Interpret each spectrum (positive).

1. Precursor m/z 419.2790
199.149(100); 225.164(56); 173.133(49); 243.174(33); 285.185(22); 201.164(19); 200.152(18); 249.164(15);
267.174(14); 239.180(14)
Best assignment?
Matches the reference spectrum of Simvastatin. Formula C25H38O5, ion [M+H]+, structure CCC(C)(C)C(=O)OC1CC(C)C=C2C=CC(C)C(CCC3CC(O)CC(=O)O3)C21. Compound class: Organoheterocyclic compounds > Lactones. Observed at 5.7 min.
Peaks:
- 285.185 = C19H25O2+ loss of C6H14O3
- 243.174 = C17H23O+ loss of C8H16O4
- 239.180 = C18H23+ loss of C7H16O5
- 225.164 = C17H21+ loss of C8H18O5
- 201.164 = C15H21+
- 199.149 = C15H19+
- 173.133 = C13H17+

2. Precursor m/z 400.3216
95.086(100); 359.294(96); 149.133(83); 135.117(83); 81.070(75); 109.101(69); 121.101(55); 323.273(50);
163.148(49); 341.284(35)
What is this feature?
Composition C26H42NO2+; not identified further. Likely class: Steroids and steroid derivatives. Estimated probability 0.97. Observed at 5.8 min.
Peaks:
- 359.294 = C24H39O2+ loss of C2H3N
- 341.284 = C24H37O+ loss of C2H5NO
- 323.273 = C24H35+ loss of C2H7NO2
- 163.148 = C12H19+
- 149.133 = C11H17+
- 135.117 = C10H15+
- 121.101 = C9H13+
- 109.101 = C8H13+
- 95.086 = C7H11+
- 81.070 = C6H9+

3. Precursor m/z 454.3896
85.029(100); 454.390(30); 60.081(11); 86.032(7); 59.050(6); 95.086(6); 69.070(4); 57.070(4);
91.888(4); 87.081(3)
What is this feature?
Composition C27H52NO4+; not identified further. Likely class: Fatty Acyls. Estimated probability 1.00. Observed at 5.9 min.
Peaks:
- 454.390 = C27H52NO4+ (precursor)
- 95.086 = C7H11+
- 85.029 = C4H5O2+
- 69.070 = C5H9+
- 60.081 = C3H10N+
- 59.050 = C3H7O+

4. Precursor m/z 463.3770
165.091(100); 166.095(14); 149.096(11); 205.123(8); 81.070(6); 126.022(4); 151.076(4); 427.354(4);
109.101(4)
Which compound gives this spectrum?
Likely formula C29H50O4 ([M+H]+, ion C29H51O4+). Estimated probability 0.93. Observed at 6.0 min.
Candidates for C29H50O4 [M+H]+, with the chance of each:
- Cc1c(C)c2c(c(C)c1O)CCC(C)(CCCC(C)CCCC(C)(O)CCCC(C)(C)O)O2 0.18
- Cc1c(C)c2c(c(C)c1O)CCC(C)(CCCC(C)CC(O)CC(C)CCCC(C)(C)O)O2 0.05
- CC1=C(C)C(=O)C(CCC(C)(O)CCCC(C)CCCC(C)CCCC(C)CO)=C(C)C1=O 0.05
- other 0.72
Peaks:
- 205.123 = C13H17O2+
- 165.091 = C10H13O2+
- 151.076 = C9H11O2+
- 149.096 = C10H13O+
- 81.070 = C6H9+

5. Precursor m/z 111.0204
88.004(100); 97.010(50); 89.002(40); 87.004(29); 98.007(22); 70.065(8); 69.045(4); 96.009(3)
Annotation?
Not annotated. Observed at 6.4 min.

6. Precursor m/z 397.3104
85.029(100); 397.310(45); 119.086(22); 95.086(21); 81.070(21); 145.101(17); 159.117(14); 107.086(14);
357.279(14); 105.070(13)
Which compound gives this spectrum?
Composition C27H41O2+; not identified further. Estimated probability 0.91. Observed at 5.0 min.
Peaks:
- 397.310 = C27H41O2+ (precursor)
- 357.279 = C24H37O2+ loss of C3H4
- 159.117 = C12H15+
- 145.101 = C11H13+
- 119.086 = C9H11+
- 107.086 = C8H11+
- 105.070 = C8H9+
- 95.086 = C7H11+
- 85.029 = C4H5O2+
- 81.070 = C6H9+

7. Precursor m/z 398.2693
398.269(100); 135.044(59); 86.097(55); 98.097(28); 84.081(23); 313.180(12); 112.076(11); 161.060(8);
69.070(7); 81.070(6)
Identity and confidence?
Likely formula C25H35NO3 ([M+H]+, ion C25H36NO3+). Likely class: Benzodioxoles. Estimated probability 0.97. Observed at 6.6 min.
Candidates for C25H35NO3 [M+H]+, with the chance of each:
- O=C(C=CCCCCCCCCC=Cc1ccc2c(c1)OCO2)N1CCCCC1 0.48
- other 0.52
Peaks:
- 398.269 = C25H36NO3+ (precursor)
- 313.180 = C20H25O3+ loss of C5H11N
- 161.060 = C10H9O2+
- 135.044 = C8H7O2+
- 112.076 = C6H10NO+
- 98.097 = C6H12N+
- 86.097 = C5H12N+
- 84.081 = C5H10N+
- 81.070 = C6H9+
- 69.070 = C5H9+

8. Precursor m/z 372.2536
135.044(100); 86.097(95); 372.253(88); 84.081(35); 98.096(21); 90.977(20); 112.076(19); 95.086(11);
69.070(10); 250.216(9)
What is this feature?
Level 3: related to the [M+H]+ ion of Piperolein B, O=C(CCCCCCC=Cc1ccc2c(c1)OCO2)N1CCCCC1, with +C2H4 (+28.0313 Da). Likely C23H33NO3, observed as [M+H]+. The formula is firmer than the structure. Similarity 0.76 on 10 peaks. Observed at 6.2 min.
Peaks:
- 372.253 = C23H34NO3+ (precursor)
- 250.216 = C16H28NO+ loss of C7H6O2
- 135.044 = C8H7O2+
- 112.076 = C6H10NO+
- 98.096 = C6H12N+
- 95.086 = C7H11+
- 86.097 = C5H12N+
- 84.081 = C5H10N+
- 69.070 = C5H9+

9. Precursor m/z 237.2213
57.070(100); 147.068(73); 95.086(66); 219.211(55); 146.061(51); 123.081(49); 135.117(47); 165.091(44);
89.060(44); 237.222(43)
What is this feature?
Composition C16H29O+; not identified further. Estimated probability 1.00. Observed at 5.4 min.
Candidates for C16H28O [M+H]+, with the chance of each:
- Ambroxide, CC1(C)CCCC2(C)C1CCC1(C)OCCC12 0.20
- Cedramber, COC1(C)CCC23CC1C(C)(C)C2CCC3C 0.04
- other 0.76
Peaks:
- 237.222 = C16H29O+ (precursor)
- 219.211 = C16H27+ loss of H2O
- 135.117 = C10H15+ loss of C6H14O
- 123.081 = C8H11O+ loss of C8H18
- 95.086 = C7H11+ loss of C9H18O
- 57.070 = C4H9+ loss of C12H20O

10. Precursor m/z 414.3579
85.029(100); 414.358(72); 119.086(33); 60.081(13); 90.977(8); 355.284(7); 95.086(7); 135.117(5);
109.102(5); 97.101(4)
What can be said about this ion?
Fragments are those of a acylcarnitine. Mass fits CAR 17:0, C24H47NO4, as [M+H]+. The spectrum gives chain length, not branching or attachment site. Observed at 5.5 min.
Peaks:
- 414.358 = C24H48NO4+ (precursor)
- 135.117 = C10H15+
- 119.086 = C9H11+
- 109.102 = C8H13+
- 95.086 = C7H11+
- 85.029 = C4H5O2+
- 60.081 = C3H10N+

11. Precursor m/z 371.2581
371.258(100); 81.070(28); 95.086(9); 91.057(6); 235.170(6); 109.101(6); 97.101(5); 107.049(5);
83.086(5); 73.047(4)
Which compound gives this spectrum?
Composition C24H35O3+; not identified further. Likely class: Steroids and steroid derivatives. May be an in-source fragment. Estimated probability 1.00. Observed at 5.8 min.
Peaks:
- 371.258 = C24H35O3+ (precursor)
- 235.170 = C15H23O2+ loss of C9H12O
- 109.101 = C8H13+
- 107.049 = C7H7O+
- 97.101 = C7H13+
- 95.086 = C7H11+
- 83.086 = C6H11+
- 81.070 = C6H9+

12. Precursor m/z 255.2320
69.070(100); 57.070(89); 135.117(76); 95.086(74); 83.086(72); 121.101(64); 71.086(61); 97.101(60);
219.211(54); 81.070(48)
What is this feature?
Composition C16H31O2+; not identified further. Likely class: Fatty Acyls. Estimated probability 1.00. Observed at 6.5 min.
Peaks:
- 219.211 = C16H27+ loss of 2 H2O
- 135.117 = C10H15+ loss of C6H16O2
- 121.101 = C9H13+ loss of C7H18O2
- 97.101 = C7H13+ loss of C9H18O2
- 95.086 = C7H11+ loss of C9H20O2
- 83.086 = C6H11+ loss of C10H20O2
- 81.070 = C6H9+ loss of C10H22O2
- 71.086 = C5H11+ loss of C11H20O2
- 69.070 = C5H9+ loss of C11H22O2
- 57.070 = C4H9+ loss of C12H22O2

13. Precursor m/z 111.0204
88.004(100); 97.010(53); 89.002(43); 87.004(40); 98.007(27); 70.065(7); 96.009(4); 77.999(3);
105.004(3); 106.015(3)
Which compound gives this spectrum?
No annotation. Observed at 5.9 min.

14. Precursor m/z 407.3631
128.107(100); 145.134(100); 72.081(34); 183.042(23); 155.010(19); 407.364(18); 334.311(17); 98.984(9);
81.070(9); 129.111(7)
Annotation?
Likely formula C25H46N2O2 ([M+H]+, ion C25H47N2O2+). Estimated probability 0.93. Observed at 6.1 min.
Candidates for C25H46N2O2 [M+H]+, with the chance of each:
- CCCCCC=CCC=CCCCCCCCC(=O)NCCCCNC(=O)CC (in silico) 0.15
- other 0.85
Peaks:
- 407.364 = C25H47N2O2+ (precursor)
- 334.311 = C22H40NO+ loss of C3H7NO
- 145.134 = C7H17N2O+
- 128.107 = C7H14NO+
- 81.070 = C6H9+
- 72.081 = C4H10N+

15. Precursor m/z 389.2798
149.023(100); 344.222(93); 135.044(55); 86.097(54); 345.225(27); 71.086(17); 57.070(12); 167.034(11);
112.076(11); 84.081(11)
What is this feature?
Likely formula C23H33NO3 ([M+NH4]+, ion C23H37N2O3+). Likely class: Benzodioxoles. Estimated probability 0.95. Observed at 5.7 min.
Candidates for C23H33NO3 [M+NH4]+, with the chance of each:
- 11-(1,3-benzodioxol-5-yl)-1-piperidin-1-ylundec-10-en-1-one, O=C(CCCCCCCCC=Cc1ccc2c(c1)OCO2)N1CCCCC1 (in silico) 0.21
- other 0.79
Peaks:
- 344.222 = C21H30NO3+ loss of C2H7N
- 149.023 = C8H5O3+
- 135.044 = C8H7O2+
- 112.076 = C6H10NO+
- 86.097 = C5H12N+
- 84.081 = C5H10N+
- 71.086 = C5H11+
- 57.070 = C4H9+

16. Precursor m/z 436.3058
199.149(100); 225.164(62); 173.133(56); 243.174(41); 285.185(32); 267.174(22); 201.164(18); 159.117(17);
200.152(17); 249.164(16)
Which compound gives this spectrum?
[M+NH4]+ of Simvastatin (C25H38O5); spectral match. CCC(C)(C)C(=O)OC1CC(C)C=C2C=CC(C)C(CCC3CC(O)CC(=O)O3)C21. Observed at 5.7 min.
Peaks:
- 243.174 = C17H23O+ loss of C8H19NO4
- 225.164 = C17H21+
- 201.164 = C15H21+
- 199.149 = C15H19+
- 173.133 = C13H17+
- 159.117 = C12H15+

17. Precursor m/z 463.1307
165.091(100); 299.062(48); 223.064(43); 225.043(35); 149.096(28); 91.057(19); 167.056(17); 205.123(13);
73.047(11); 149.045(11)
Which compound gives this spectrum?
Composition C23H22F3N2O3S+; not identified further. Estimated probability 0.91. Observed at 6.4 min.
Peaks:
- 299.062 = C16H13NO3S+•
- 205.123 = C13H17O2+
- 165.091 = C10H13O2+
- 149.096 = C10H13O+
- 91.057 = C4H11S+

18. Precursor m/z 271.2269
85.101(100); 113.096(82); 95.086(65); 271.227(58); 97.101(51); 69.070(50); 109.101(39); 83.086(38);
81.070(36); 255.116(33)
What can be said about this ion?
Level 3: related to FA 18:2;O, with -C2H2 (-26.0157 Da). Formula C16H30O3, [M+H]+. Treat the relationship as a lead only. Observed at 5.5 min.
Peaks:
- 271.227 = C16H31O3+ (precursor)
- 113.096 = C7H13O+ loss of C9H18O2
- 109.101 = C8H13+ loss of C8H18O3
- 97.101 = C7H13+ loss of C9H18O3
- 95.086 = C7H11+ loss of C9H20O3
- 85.101 = C6H13+ loss of C10H18O3
- 83.086 = C6H11+ loss of C10H20O3
- 81.070 = C6H9+ loss of C10H22O3
- 69.070 = C5H9+

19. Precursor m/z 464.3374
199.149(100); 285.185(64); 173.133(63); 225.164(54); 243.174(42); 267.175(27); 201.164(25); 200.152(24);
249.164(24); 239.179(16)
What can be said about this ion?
Composition C27H46NO5+; not identified further. Likely class: Lactones. Estimated probability 1.00. Observed at 5.7 min.
Peaks:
- 249.164 = C19H21+
- 243.174 = C17H23O+
- 239.179 = C18H23+
- 225.164 = C17H21+
- 201.164 = C15H21+
- 199.149 = C15H19+
- 173.133 = C13H17+

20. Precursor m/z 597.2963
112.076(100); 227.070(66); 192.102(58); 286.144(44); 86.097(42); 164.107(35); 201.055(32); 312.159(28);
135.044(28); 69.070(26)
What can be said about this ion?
Likely formula C36H40N2O6 ([M+H]+, ion C36H41N2O6+). Likely class: Benzodioxoles. Estimated probability 0.98. Observed at 5.6 min.
Peaks:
- 312.159 = C19H22NO3+
- 286.144 = C17H20NO3+
- 227.070 = C14H11O3+
- 201.055 = C12H9O3+
- 192.102 = C11H14NO2+
- 164.107 = C10H14NO+
- 135.044 = C8H7O2+
- 112.076 = C6H10NO+
- 86.097 = C5H12N+
- 69.070 = C5H9+

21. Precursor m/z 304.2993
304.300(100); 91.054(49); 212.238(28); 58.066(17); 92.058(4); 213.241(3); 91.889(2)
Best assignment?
[M]+ of C21H38N: Benzododecinium, CCCCCCCCCCCC[N+](C)(C)Cc1ccccc1, or an isomer much like it. Likely class: Benzene and substituted derivatives. Estimated probability 0.94. Observed at 5.0 min.
Candidates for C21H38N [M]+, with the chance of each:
- Benzododecinium, CCCCCCCCCCCC[N+](C)(C)Cc1ccccc1 0.94
- other 0.06
Peaks:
- 304.300 = C21H38N+ (precursor)
- 212.238 = C14H30N+ loss of C7H8
- 91.054 = C7H7+
- 58.066 = C3H8N+

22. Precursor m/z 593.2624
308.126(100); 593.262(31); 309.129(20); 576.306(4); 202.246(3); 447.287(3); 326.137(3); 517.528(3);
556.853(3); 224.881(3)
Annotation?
Composition C34H38N2NaO6+; not identified further. Another ion of the same compound would help confirm this. Estimated probability 0.97. Observed at 5.5 min.
Peaks:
- 593.262 = C34H38N2NaO6+ (precursor)
- 308.126 = C17H19NNaO3+

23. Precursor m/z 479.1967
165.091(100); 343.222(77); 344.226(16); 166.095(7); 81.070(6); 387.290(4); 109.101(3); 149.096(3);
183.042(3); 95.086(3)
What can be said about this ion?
No confident match or formula. Observed at 6.2 min.

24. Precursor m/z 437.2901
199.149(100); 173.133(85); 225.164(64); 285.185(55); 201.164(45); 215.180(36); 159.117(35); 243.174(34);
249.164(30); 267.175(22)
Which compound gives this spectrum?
Level 2: Simvastatin acid | C25H40O6 | [M+H]+ | CCC(C)(C)C(=O)OC1CC(C)C=C2C=CC(C)C(CCC(O)CC(O)CC(=O)O)C21. Compound class: Hydroxy acids and derivatives. Observed at 5.2 min.
Peaks:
- 243.174 = C17H23O+ loss of C8H18O5
- 225.164 = C17H21+
- 215.180 = C16H23+
- 201.164 = C15H21+
- 199.149 = C15H19+
- 173.133 = C13H17+
- 159.117 = C12H15+

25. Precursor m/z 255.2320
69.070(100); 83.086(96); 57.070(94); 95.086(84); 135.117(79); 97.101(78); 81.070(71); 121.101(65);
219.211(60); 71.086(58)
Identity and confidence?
Composition C16H31O2+; not identified further. Likely class: Fatty Acyls. Estimated probability 1.00. Observed at 5.3 min.
Peaks:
- 219.211 = C16H27+ loss of 2 H2O
- 135.117 = C10H15+ loss of C6H16O2
- 121.101 = C9H13+ loss of C7H18O2
- 97.101 = C7H13+ loss of C9H18O2
- 95.086 = C7H11+ loss of C9H20O2
- 83.086 = C6H11+ loss of C10H20O2
- 81.070 = C6H9+ loss of C10H22O2
- 71.086 = C5H11+ loss of C11H20O2
- 69.070 = C5H9+ loss of C11H22O2
- 57.070 = C4H9+ loss of C12H22O2

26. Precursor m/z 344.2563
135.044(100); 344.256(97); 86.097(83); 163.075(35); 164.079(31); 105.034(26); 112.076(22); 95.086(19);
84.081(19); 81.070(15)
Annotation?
Composition C20H35NNaO2+; not identified further. Another ion of the same compound would help confirm this. Estimated probability 0.93. Observed at 5.6 min.
Peaks:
- 344.256 = C20H35NNaO2+ (precursor)
- 163.075 = C10H11O2+ loss of C10H24NNa
- 135.044 = C8H7O2+
- 112.076 = C6H10NO+
- 105.034 = C7H5O+
- 95.086 = C7H11+
- 86.097 = C5H12N+
- 84.081 = C5H10N+
- 81.070 = C6H9+

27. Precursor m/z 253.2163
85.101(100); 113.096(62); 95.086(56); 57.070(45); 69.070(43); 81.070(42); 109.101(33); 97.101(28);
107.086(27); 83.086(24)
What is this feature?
Composition C16H29O2+; not identified further. Likely class: Fatty Acyls. Estimated probability 1.00. Observed at 5.5 min.
Peaks:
- 113.096 = C7H13O+ loss of C9H16O
- 109.101 = C8H13+ loss of C8H16O2
- 107.086 = C8H11+ loss of C8H18O2
- 97.101 = C7H13+ loss of C9H16O2
- 95.086 = C7H11+ loss of C9H18O2
- 85.101 = C6H13+ loss of C10H16O2
- 83.086 = C6H11+ loss of C10H18O2
- 81.070 = C6H9+ loss of C10H20O2
- 69.070 = C5H9+ loss of C11H20O2
- 57.070 = C4H9+ loss of C12H20O2

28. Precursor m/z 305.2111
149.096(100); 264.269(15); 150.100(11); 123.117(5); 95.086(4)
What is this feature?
Likely formula C19H28O3 ([M+H]+, ion C19H29O3+). Estimated probability 0.95. Observed at 5.8 min.
Candidates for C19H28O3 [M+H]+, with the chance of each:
- Cc1cc(C)c2c(c1C)OC(C)(CCCC(C)C(=O)O)CC2 (in silico) 0.15
- other 0.85
Peaks:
- 149.096 = C10H13O+ loss of C9H16O2
- 123.117 = C9H15+ loss of C10H14O3
- 95.086 = C7H11+

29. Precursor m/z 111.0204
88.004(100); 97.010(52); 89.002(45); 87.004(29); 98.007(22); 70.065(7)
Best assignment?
Unassigned. Observed at 6.2 min.

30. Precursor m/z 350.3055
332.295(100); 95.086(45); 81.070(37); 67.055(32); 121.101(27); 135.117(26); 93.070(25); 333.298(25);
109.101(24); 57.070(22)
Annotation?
Composition C22H40NO2+; not identified further. Estimated probability 1.00. Observed at 5.6 min.
Peaks:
- 332.295 = C22H38NO+ loss of H2O
- 135.117 = C10H15+
- 121.101 = C9H13+
- 109.101 = C8H13+
- 95.086 = C7H11+
- 93.070 = C7H9+
- 81.070 = C6H9+
- 67.055 = C5H7+
- 57.070 = C4H9+

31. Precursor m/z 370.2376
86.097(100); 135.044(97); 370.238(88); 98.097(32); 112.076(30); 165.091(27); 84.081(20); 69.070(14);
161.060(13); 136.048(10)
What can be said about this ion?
Level 3: related to the [M+H]+ ion of Piperolein B, O=C(CCCCCCC=Cc1ccc2c(c1)OCO2)N1CCCCC1, with +C2H2 (+26.0157 Da). Ion C23H32NO3+, neutral C23H31NO3. The formula is firmer than the structure. Observed at 6.1 min.
Peaks:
- 370.238 = C23H32NO3+ (precursor)
- 161.060 = C10H9O2+
- 135.044 = C8H7O2+
- 112.076 = C6H10NO+
- 98.097 = C6H12N+
- 86.097 = C5H12N+
- 84.081 = C5H10N+
- 69.070 = C5H9+

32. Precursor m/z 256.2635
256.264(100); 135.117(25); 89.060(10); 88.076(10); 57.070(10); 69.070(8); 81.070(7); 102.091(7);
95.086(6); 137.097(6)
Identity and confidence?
Composition C16H34NO+; not identified further. Estimated probability 1.00. Observed at 6.5 min.
Candidates, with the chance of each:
- Palmitamide, CCCCCCCCCCCCCCCC(N)=O as [M+H]+ 0.20
- hexadec-7-en-2-one, CCCCCCCCC=CCCCCC(C)=O as [M+NH4]+ 0.06
- other 0.74
Peaks:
- 256.264 = C16H34NO+ (precursor)
- 135.117 = C10H15+ loss of C6H19NO
- 102.091 = C5H12NO+ loss of C11H22
- 95.086 = C7H11+ loss of C9H23NO
- 88.076 = C4H10NO+ loss of C12H24
- 81.070 = C6H9+ loss of C10H25NO
- 69.070 = C5H9+ loss of C11H25NO
- 57.070 = C4H9+ loss of C12H25NO

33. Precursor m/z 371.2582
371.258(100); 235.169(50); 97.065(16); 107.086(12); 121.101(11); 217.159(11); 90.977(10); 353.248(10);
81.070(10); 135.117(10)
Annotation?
Level 3: C24H34O3 | [M+H]+ | C12=CC=C3C(CCC4(C)C3CCC4C(C)CCC(=O)O)C1(C)CCC(=O)C2 or isomer. Observed at 5.4 min.
Peaks:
- 371.258 = C24H35O3+ (precursor)
- 353.248 = C24H33O2+ loss of H2O
- 235.169 = C15H23O2+ loss of C9H12O
- 217.159 = C15H21O+ loss of C9H14O2
- 135.117 = C10H15+
- 121.101 = C9H13+
- 107.086 = C8H11+
- 97.065 = C6H9O+

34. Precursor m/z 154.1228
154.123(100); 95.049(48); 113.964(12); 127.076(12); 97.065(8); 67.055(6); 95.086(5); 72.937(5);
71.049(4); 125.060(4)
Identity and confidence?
Composition C9H16NO+; not identified further. Estimated probability 1.00. Observed at 5.3 min.
Peaks:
- 154.123 = C9H16NO+ (precursor)
- 97.065 = C6H9O+ loss of C3H7N
- 95.086 = C7H11+ loss of C2H5NO
- 95.049 = C6H7O+ loss of C3H9N
- 71.049 = C4H7O+ loss of C5H9N
- 67.055 = C5H7+ loss of C4H9NO

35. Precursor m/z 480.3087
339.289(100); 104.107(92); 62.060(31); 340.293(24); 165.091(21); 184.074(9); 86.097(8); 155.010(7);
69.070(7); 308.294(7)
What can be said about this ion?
Composition C23H47NO7P+; not identified further. Likely class: Glycerophospholipids. Estimated probability 1.00. Observed at 5.4 min.
Peaks:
- 339.289 = C21H39O3+ loss of C2H8NO4P
- 308.294 = C20H38NO+ loss of C3H9O6P
- 184.074 = C5H15NO4P+
- 165.091 = C10H13O2+
- 155.010 = C3H8O5P+
- 104.107 = C5H14NO+
- 86.097 = C5H12N+
- 69.070 = C5H9+
- 62.060 = C2H8NO+

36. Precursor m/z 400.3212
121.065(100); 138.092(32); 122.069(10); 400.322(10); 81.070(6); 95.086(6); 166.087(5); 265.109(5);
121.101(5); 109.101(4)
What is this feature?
Likely formula C26H41NO2 ([M+H]+, ion C26H42NO2+). Likely class: Phenols. Estimated probability 0.76. Observed at 6.5 min.
Peaks:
- 400.322 = C26H42NO2+ (precursor)
- 166.087 = C9H12NO2+
- 138.092 = C8H12NO+
- 121.101 = C9H13+
- 121.065 = C8H9O+
- 109.101 = C8H13+
- 95.086 = C7H11+
- 81.070 = C6H9+

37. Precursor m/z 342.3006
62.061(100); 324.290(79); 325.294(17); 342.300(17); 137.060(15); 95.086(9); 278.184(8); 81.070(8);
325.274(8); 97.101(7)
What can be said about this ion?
Composition C20H40NO3+; not identified further. Likely class: Organonitrogen compounds. Estimated probability 1.00. Observed at 5.3 min.
Peaks:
- 342.300 = C20H40NO3+ (precursor)
- 325.274 = C20H37O3+ loss of NH3
- 324.290 = C20H38NO2+ loss of H2O
- 137.060 = C8H9O2+
- 97.101 = C7H13+
- 95.086 = C7H11+
- 81.070 = C6H9+
- 62.061 = C2H8NO+

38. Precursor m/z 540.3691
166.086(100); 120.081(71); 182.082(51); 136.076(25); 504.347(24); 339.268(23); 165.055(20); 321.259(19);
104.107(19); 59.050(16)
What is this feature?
Level 2: Phenylalanine conjugated chenodeoxycholic acid | C33H49NO5 | [M+H]+ | CC(CCC(=O)NC(Cc1ccccc1)C(=O)O)C1CCC2C3C(O)CC4CC(O)CCC4(C)C3CCC12C. (Steroids and steroid derivatives). Observed at 5.2 min.
Peaks:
- 504.347 = C33H46NO3+ loss of 2 H2O
- 339.268 = C24H35O+
- 321.259 = C24H33+
- 182.082 = C9H12NO3+
- 166.086 = C9H12NO2+ (piece *NC(Cc1ccccc1)C(=O)O)
- 165.055 = C9H9O3+
- 136.076 = C8H10NO+
- 120.081 = C8H10N+ phenylalanine immonium
- 104.107 = C5H14NO+
